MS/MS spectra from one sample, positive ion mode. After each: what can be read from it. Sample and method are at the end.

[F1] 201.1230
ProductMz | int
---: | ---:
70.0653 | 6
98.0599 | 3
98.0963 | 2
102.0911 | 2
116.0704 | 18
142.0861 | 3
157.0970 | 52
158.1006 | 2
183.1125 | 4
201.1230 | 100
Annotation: Peaks explained: 183.1125 C9H15N2O2+, 157.0970 C7H13N2O2+, 142.0861 C7H12NO2+, 116.0704 C5H10NO2+, 98.0599 C5H8NO+, 70.0653 C4H8N+. Ion formula probably C9H17N2O3+. Confidence 0.81. Eluted at 0.3 min.

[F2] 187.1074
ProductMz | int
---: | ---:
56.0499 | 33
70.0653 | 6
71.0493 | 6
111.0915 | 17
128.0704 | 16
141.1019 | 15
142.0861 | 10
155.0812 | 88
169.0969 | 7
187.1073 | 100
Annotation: Main product ions: 155.0812 C7H11N2O2+, 56.0499 C3H6N+. Ion formula C8H15N2O3+; adduct and structure open. Confidence 0.98. Eluted at 0.3 min.

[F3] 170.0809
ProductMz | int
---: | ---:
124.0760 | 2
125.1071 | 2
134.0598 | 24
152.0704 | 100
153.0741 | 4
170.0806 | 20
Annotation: pyridoxine, Cc1ncc(CO)c(CO)c1O; C8H11NO3, [M+H]+. No standard was run. Confidence 0.90. Eluted at 0.3 min.
Ranked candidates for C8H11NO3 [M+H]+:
0.90 pyridoxine, Cc1ncc(CO)c(CO)c1O
0.10 other

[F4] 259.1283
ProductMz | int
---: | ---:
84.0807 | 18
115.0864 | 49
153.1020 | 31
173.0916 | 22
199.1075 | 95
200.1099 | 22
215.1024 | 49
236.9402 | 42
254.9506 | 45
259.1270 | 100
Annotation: Fragment formulas: 215.1024 C9H15N2O4+, 199.1075 C9H15N2O3+, 115.0864 C5H11N2O+. Likely formula C11H18N2O5 ([M+H]+, ion C11H19N2O5+). Confidence 0.90. Eluted at 0.4 min.

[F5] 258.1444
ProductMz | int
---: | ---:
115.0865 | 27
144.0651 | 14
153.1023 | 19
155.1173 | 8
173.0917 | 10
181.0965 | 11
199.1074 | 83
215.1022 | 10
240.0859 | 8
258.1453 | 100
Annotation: Likely formula C11H19N3O4 ([M+H]+, ion C11H20N3O4+). Confidence 0.88. Eluted at 0.4 min.

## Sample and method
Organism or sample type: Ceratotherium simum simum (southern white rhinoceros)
Instrument: Q Exactive
Sample: extract: methanol-water (1:1); sex: male; material: feces; health: healthy; method: C18 reverse phase, positive ESI, Q Exactive
Title: SD Zoo - Rhino fecal samples 2019
Tags: Rhino, fecal
Accession: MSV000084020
